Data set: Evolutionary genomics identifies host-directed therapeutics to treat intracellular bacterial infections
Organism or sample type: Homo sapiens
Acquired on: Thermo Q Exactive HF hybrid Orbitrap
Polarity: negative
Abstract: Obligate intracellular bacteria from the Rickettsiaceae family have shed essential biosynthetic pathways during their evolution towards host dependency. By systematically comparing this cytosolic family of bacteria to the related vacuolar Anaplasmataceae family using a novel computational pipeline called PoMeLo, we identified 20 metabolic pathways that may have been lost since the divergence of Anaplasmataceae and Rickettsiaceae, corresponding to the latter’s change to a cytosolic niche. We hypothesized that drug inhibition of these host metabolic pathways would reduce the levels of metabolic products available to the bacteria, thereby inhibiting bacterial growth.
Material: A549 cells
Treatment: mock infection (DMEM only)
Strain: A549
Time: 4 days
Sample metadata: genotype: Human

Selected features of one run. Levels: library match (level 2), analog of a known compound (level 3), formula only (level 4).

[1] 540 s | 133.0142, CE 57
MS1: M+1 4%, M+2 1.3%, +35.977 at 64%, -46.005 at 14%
133.0142=24 C4H5O5- precursor
115.0036=100 C4H3O4- (H2O lost)
84.0009=4
72.9932=20 C2HO3- (C2H4O2 lost)
71.0139=58 C3H3O2- (CH2O3 lost)
57.9807=5
Result: Composition C4H5O5-; not identified further.

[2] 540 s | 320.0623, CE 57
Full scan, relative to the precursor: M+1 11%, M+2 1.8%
302.0512=9 C11H12NO9- (H2O lost)
284.0404=4 C11H10NO8- (2 H2O lost)
240.0513=48 C10H10NO6- (CH4O4 lost)
216.0513=2
196.0615=5 C9H10NO4- (C2H4O6 lost)
128.0354=22 C5H6NO3- (C6H8O7 lost)
111.0084=8 C5H3O3-
110.0247=100 C5H4NO2-
110.0012=2
86.0248=7 C3H4NO2-
Result: C11H14NO10-; most likely C11H15NO10 as [M-H]-. No structure assigned. Class: Carboxylic acids and derivatives.
Possible structures for C11H15NO10 [M-H]- (probability): O=C(O)CCC(NC(=O)CC(O)(CC(=O)O)C(=O)O)C(=O)O, p=0.47; O=C(O)CCC(NC(=O)C(O)(CC(=O)O)CC(=O)O)C(=O)O, p=0.30; something else, p=0.23

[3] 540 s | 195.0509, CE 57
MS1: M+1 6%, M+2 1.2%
195.0510=100 C6H11O7- precursor
177.0405=5 C6H9O6- (H2O lost)
159.0300=5 C6H7O5- (2 H2O lost)
129.0193=38 C5H5O4- (CH6O3 lost)
99.0088=10 C4H3O3- (C2H8O4 lost)
87.0088=12 C3H3O3- (C3H8O4 lost)
75.0088=73 C2H3O3- (C4H8O4 lost)
72.9930=6 C2HO3- (C4H10O4 lost)
71.0139=8 C3H3O2- (C3H8O5 lost)
59.0137=13 C2H3O2- (C4H8O5 lost)
Result: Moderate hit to Gluconic acid, O=C(O)C(O)C(O)C(O)C(O)CO; C6H12O7 as [M-H]-. The formula is firmer than the structure. Stereochemistry is not determined. Compound class: Organic oxygen compounds > Organooxygen compounds.

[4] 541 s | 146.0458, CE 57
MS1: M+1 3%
128.0353=24 C5H6NO3- (H2O lost)
102.9487=41
102.0560=100 C4H8NO2- (CO2 lost)
87.9252=39
56.0571=16
Result: [M-H]- of C5H9NO4: glutamic acid, NC(CCC(=O)O)C(=O)O. Class: Carboxylic acids and derivatives.
Possible structures for C5H9NO4 [M-H]- (probability): glutamic acid, NC(CCC(=O)O)C(=O)O, p=0.90; something else, p=0.10

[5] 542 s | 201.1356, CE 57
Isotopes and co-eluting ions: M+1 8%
201.1354=81 C8H17N4O2- precursor
156.0778=100 C6H10N3O2- (C2H7N lost)
114.0558=42 C5H8NO2- (C3H9N3 lost)
Result: C8H17N4O2-; most likely C8H18N4O2 as [M-H]-. No structure assigned. Class: Carboxylic acids and derivatives.
Possible structures for C8H18N4O2 [M-H]- (probability): N,N-dimethylarginine, [H]N=C(NCCCC(N)C(=O)O)N(C)C, p=0.14; something else, p=0.86

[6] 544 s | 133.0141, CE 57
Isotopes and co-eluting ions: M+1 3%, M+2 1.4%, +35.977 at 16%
133.0140=28 C4H5O5- precursor
115.0037=100 C4H3O4- (H2O lost)
89.0242=10 C3H5O3- (CO2 lost)
72.9931=21 C2HO3- (C2H4O2 lost)
71.0138=67 C3H3O2- (CH2O3 lost)
Result: Composition C4H5O5-; not identified further. Class: Hydroxy acids and derivatives.

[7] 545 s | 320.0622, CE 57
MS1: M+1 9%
302.0522=11 C11H12NO9- (H2O lost)
284.0408=5 C11H10NO8- (2 H2O lost)
240.0514=59 C10H10NO6- (CH4O4 lost)
218.9241=4
216.0513=4
196.0620=3
128.0354=25 C5H6NO3- (C6H8O7 lost)
111.0089=10 C5H3O3-
110.0247=100 C5H4NO2-
86.0247=7 C3H4NO2-
Result: C11H14NO10-; most likely C11H15NO10 as [M-H]-. No structure assigned. Class: Carboxylic acids and derivatives.
Possible structures for C11H15NO10 [M-H]- (probability): O=C(O)CCC(NC(=O)CC(O)(CC(=O)O)C(=O)O)C(=O)O, p=0.47; O=C(O)CCC(NC(=O)C(O)(CC(=O)O)CC(=O)O)C(=O)O, p=0.30; something else, p=0.23

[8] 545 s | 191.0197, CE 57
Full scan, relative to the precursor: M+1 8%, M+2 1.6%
191.0200=26 C6H7O7- precursor
173.0092=17 C6H5O6- (H2O lost)
146.9386=32
129.0193=10 C5H5O4- (CH2O3 lost)
117.0191=9 C4H5O4- (C2H2O3 lost)
111.0088=100 C5H3O3- (CH4O4 lost)
102.9488=94
87.9253=23
87.0087=31 C3H3O3- (C3H4O4 lost)
85.0295=30 C4H5O2- (C2H2O5 lost)
Result: C6H7O7-; most likely C6H8O7 as [M-H]-. No structure assigned. Class: Carboxylic acids and derivatives.
Possible structures for C6H8O7 [M-H]- (probability): Citric acid, O=C(O)CC(O)(CC(=O)O)C(=O)O, p=0.28; Isocitric acid, O=C(O)CC(C(=O)O)C(O)C(=O)O, p=0.14; 2-(dioxiran-3-ylmethyl)-2-hydroxybutanedioic acid, O=C(O)CC(O)(CC1OO1)C(=O)O, p=0.03; something else, p=0.55

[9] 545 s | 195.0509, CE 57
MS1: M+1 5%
195.0510=100 C6H11O7- precursor
159.0300=5 C6H7O5- (2 H2O lost)
129.0193=36 C5H5O4- (CH6O3 lost)
99.0084=9 C4H3O3- (C2H8O4 lost)
89.0242=5 C3H5O3- (C3H6O4 lost)
87.0089=15 C3H3O3- (C3H8O4 lost)
75.0087=92 C2H3O3- (C4H8O4 lost)
72.9931=6 C2HO3- (C4H10O4 lost)
71.0138=7 C3H3O2- (C3H8O5 lost)
59.0137=15 C2H3O2- (C4H8O5 lost)
Result: Tentative: Gluconic acid (C6H12O7, [M-H]-), O=C(O)C(O)C(O)C(O)C(O)CO, or a close isomer. Class: Organic oxygen compounds > Organooxygen compounds.

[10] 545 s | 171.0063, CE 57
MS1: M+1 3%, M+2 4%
171.0058=12 C3H8O6P- precursor
96.9696=4 H2O4P- (C3H6O2 lost)
78.9590=100 O3P- (C3H8O3 lost)
Result: C3H8O6P-; most likely C3H9O6P as [M-H]-. No structure assigned.
Possible structures for C3H9O6P [M-H]- (probability): Glycerol 2-phosphate, O=P(O)(O)OC(CO)CO, p=0.30; Glycerol 3-phosphate, O=P(O)(O)OCC(O)CO, p=0.12; 1,1-dihydroxypropan-2-yl dihydrogen phosphate, CC(OP(=O)(O)O)C(O)O, p=0.08; something else, p=0.50

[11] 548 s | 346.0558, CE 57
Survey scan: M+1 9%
346.0560=43 C10H13N5O7P- precursor
211.0015=2
134.0471=11 C5H4N5-
107.0361=3 C4H3N4-
96.9697=20 H2O4P-
78.9591=100 O3P-
Result: [M-H]- of adenosine 5'-monophosphate (C10H14N5O7P); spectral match. Nc1ncnc2c1ncn2C1OC(COP(=O)(O)O)C(O)C1O The spectrum does not separate it from 3'-AMP (Nc1ncnc2c1ncn2C1OC(CO)C(OP(=O)(O)O)C1O). Compound class: Purine nucleotides.

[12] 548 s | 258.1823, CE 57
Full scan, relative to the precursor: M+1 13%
258.1825=100 C12H24N3O3- precursor
214.1920=12 C11H24N3O- (CO2 lost)
145.0978=23 C6H13N2O2- (C6H11NO lost)
129.1037=8 C6H13N2O- (C6H11NO2 lost)
112.9417=7
Result: C12H24N3O3-; most likely C12H25N3O3 as [M-H]-. No structure assigned. Class: Carboxylic acids and derivatives.
Possible structures for C12H25N3O3 [M-H]- (probability): isoleucyl-lysine, CCC(C)C(N)C(=O)NC(CCCCN)C(=O)O, p=0.19; leucyllysine, CC(C)CC(N)C(=O)NC(CCCCN)C(=O)O, p=0.12; 2-amino-6-(6-aminohexanoylamino)hexanoic acid, NCCCCCC(=O)NCCCCC(N)C(=O)O, p=0.04; something else, p=0.65

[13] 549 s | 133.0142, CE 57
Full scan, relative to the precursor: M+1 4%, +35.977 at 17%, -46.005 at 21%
133.0142=32 C4H5O5- precursor
115.0036=100 C4H3O4- (H2O lost)
89.0243=7 C3H5O3- (CO2 lost)
72.9929=12 C2HO3- (C2H4O2 lost)
71.0138=71 C3H3O2- (CH2O3 lost)
66.0026=6
Result: Composition C4H5O5-; not identified further. Class: Hydroxy acids and derivatives.

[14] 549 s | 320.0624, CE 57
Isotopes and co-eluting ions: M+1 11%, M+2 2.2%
302.0513=7 C11H12NO9- (H2O lost)
284.0404=4
265.7738=3
240.0511=40 C10H10NO6- (CH4O4 lost)
228.0748=3
128.0354=18 C5H6NO3- (C6H8O7 lost)
111.0084=7 C5H3O3-
110.0247=100 C5H4NO2-
86.0248=7 C3H4NO2-
Result: C11H14NO10-; most likely C11H15NO10 as [M-H]-. No structure assigned. Class: Carboxylic acids and derivatives.
Possible structures for C11H15NO10 [M-H]- (probability): O=C(O)CCC(NC(=O)CC(O)(CC(=O)O)C(=O)O)C(=O)O, p=0.47; O=C(O)CCC(NC(=O)C(O)(CC(=O)O)CC(=O)O)C(=O)O, p=0.30; something else, p=0.23

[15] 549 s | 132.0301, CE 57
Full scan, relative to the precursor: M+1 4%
132.0302=30 C4H6NO4- precursor
115.0037=41 C4H3O4- (NH3 lost)
114.0200=6 C4H4NO3- (H2O lost)
108.0706=6
88.0404=100 C3H6NO2- (CO2 lost)
71.0139=27 C3H3O2- (CH3NO2 lost)
Result: Composition C4H6NO4-; not identified further. Class: Carboxylic acids and derivatives.

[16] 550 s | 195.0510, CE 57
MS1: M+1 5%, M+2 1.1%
195.0510=86 C6H11O7- precursor
129.0193=36 C5H5O4- (CH6O3 lost)
99.0087=12 C4H3O3- (C2H8O4 lost)
89.0246=6 C3H5O3- (C3H6O4 lost)
87.0087=11 C3H3O3- (C3H8O4 lost)
78.9590=8
75.0087=100 C2H3O3- (C4H8O4 lost)
72.9930=9 C2HO3- (C4H10O4 lost)
71.0137=10 C3H3O2- (C3H8O5 lost)
59.0137=23 C2H3O2- (C4H8O5 lost)
Result: C6H12O7, [M-H]-: Gluconic acid or an isomer (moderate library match). C(O)(C(O)CO)C(O)C(O)C(=O)O. Belongs to Organic oxygen compounds / Organooxygen compounds.

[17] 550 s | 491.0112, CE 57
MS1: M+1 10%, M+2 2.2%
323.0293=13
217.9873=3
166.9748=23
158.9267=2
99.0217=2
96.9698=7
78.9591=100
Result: Not annotated.

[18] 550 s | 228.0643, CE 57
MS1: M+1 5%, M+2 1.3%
168.0430=50 C4H11NO4P- (C2H4O2 lost)
156.0120=5
122.9850=5 C2H4O4P- (C4H11NO2 lost)
96.9696=10 H2O4P- (C6H13NO2 lost)
92.0503=2
78.9590=100 O3P- (C6H15NO3 lost)
Result: Composition C6H15NO6P-; not identified further.

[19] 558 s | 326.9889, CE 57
271.7920=3
229.0119=62 C5H10O8P- (H3PO4 lost)
228.1912=3
221.7780=3
211.0019=5
138.9800=7 C2H4O5P- (C3H9O7P lost)
103.9678=3
96.9696=43 H2O4P-
87.8983=3
78.9591=100 O3P-
Result: Composition C5H13O12P2-; not identified further.

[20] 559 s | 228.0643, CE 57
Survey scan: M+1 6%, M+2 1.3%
216.7544=4
168.0431=46 C4H11NO4P- (C2H4O2 lost)
156.0124=3
122.9852=4 C2H4O4P- (C4H11NO2 lost)
96.9698=10 H2O4P- (C6H13NO2 lost)
78.9590=100 O3P- (C6H15NO3 lost)
Result: Composition C6H15NO6P-; not identified further.

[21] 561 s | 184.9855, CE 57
184.9852=10 C3H6O7P- precursor
110.8497=2
96.9696=78 H2O4P- (C3H4O3 lost)
89.9390=3
78.9590=100 O3P- (C3H6O4 lost)
Result: C3H6O7P-; most likely C3H7O7P as [M-H]-. No structure assigned.
Possible structures for C3H7O7P [M-H]- (probability): 3-phosphoglyceric acid, O=C(O)C(O)COP(=O)(O)O, p=0.06; 2-phosphoglyceric acid, O=C(O)C(CO)OP(=O)(O)O, p=0.06; something else, p=0.88

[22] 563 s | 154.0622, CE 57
154.0623=100 C6H8N3O2- precursor
137.0356=31 C6H5N2O2- (NH3 lost)
110.0722=14 C5H8N3- (CO2 lost)
108.0569=5 C5H6N3- (CH2O2 lost)
93.0458=54 C5H5N2- (CH3NO2 lost)
81.0458=11 C4H5N2- from *Cc1cnc[nH]1
80.0380=8 C4H4N2-•
78.9590=22
67.0301=8 C3H3N2- (C3H5NO2 lost)
66.0349=7 C4H4N- (C2H4N2O2 lost)
Result: Level 2: histidine | C6H9N3O2 | [M-H]- | NC(Cc1cnc[nH]1)C(=O)O. Belongs to Organic acids and derivatives > Carboxylic acids and derivatives.

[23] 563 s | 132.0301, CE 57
132.0302=23 C4H6NO4- precursor
115.0035=37 C4H3O4- (NH3 lost)
104.9282=22
88.0403=100 C3H6NO2- (CO2 lost)
71.0135=29 C3H3O2- (CH3NO2 lost)
Result: [M-H]- of C4H7NO4: Aspartic acid, NC(CC(=O)O)C(=O)O. Class: Carboxylic acids and derivatives.
Possible structures for C4H7NO4 [M-H]- (probability): Aspartic acid, NC(CC(=O)O)C(=O)O, p=0.96; something else, p=0.04

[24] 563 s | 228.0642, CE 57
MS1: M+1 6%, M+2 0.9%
168.0430=63 C4H11NO4P- (C2H4O2 lost)
156.0119=3
122.9850=5 C2H4O4P- (C4H11NO2 lost)
96.9697=4
78.9590=100 O3P- (C6H15NO3 lost)
Result: Composition C6H15NO6P-; not identified further.

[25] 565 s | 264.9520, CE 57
166.9747=35 C3H4O6P- (H3PO4 lost)
112.9856=6
79.1015=5
78.9591=100 O3P- (C3H7O7P lost)
Result: 2,3-Bisphosphoglyceric acid, O=C(O)C(COP(=O)(O)O)OP(=O)(O)O or a close isomer (C3H8O10P2, [M-H]-). Class: Organooxygen compounds.
Possible structures for C3H8O10P2 [M-H]- (probability): 2,3-Bisphosphoglyceric acid, O=C(O)C(COP(=O)(O)O)OP(=O)(O)O, p=0.44; 1,3-Bisphosphoglyceric acid, O=C(OP(=O)(O)O)C(O)COP(=O)(O)O, p=0.18; something else, p=0.38

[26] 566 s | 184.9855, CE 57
184.9861=8 C3H6O7P- precursor
96.9696=60 H2O4P- (C3H4O3 lost)
78.9591=100 O3P- (C3H6O4 lost)
Result: C3H6O7P-; most likely C3H7O7P as [M-H]-. No structure assigned.
Possible structures for C3H7O7P [M-H]- (probability): 3-phosphoglyceric acid, O=C(O)C(O)COP(=O)(O)O, p=0.30; 2-phosphoglyceric acid, O=C(O)C(CO)OP(=O)(O)O, p=0.25; phosphono 2,3-dihydroxypropanoate, O=C(OP(=O)(O)O)C(O)CO, p=0.07; something else, p=0.38

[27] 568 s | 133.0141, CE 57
133.0143=32 C4H5O5- precursor
115.0038=100 C4H3O4- (H2O lost)
71.0137=71 C3H3O2- (CH2O3 lost)
Result: Composition C4H5O5-; not identified further.

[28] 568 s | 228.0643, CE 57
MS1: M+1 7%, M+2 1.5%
168.0430=57 C4H11NO4P- (C2H4O2 lost)
156.0123=4
122.9852=4
96.9694=3
78.9590=100 O3P- (C6H15NO3 lost)
Result: Composition C6H15NO6P-; not identified further.

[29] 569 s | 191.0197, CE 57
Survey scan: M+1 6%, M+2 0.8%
191.0197=21 C6H7O7- precursor
173.0091=7 C6H5O6- (H2O lost)
146.9386=12
129.0192=8 C5H5O4- (CH2O3 lost)
111.0087=100 C5H3O3- (CH4O4 lost)
102.9488=33
87.9253=9
87.0087=41 C3H3O3- (C3H4O4 lost)
85.0295=28 C4H5O2- (C2H2O5 lost)
57.0344=6 C3H5O- (C3H2O6 lost)
Result: Level 2: Citric acid | C6H8O7 | [M-H]- | O=C(O)CC(O)(CC(=O)O)C(=O)O A positional isomer or stereoisomer could give the same spectrum. Belongs to Organic acids and derivatives > Carboxylic acids and derivatives.

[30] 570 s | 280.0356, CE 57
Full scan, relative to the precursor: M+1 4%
220.0899=2
119.0350=3
101.0244=3
96.9696=100 H2O4P- (C5H14NO4P lost)
89.0242=4 C3H5O3- (C2H11NO5P2 lost)
78.9591=88 O3P-
59.0137=7 C2H3O2-
Result: Formula only (level 4): ion C5H16NO8P2-; adduct uncertain.
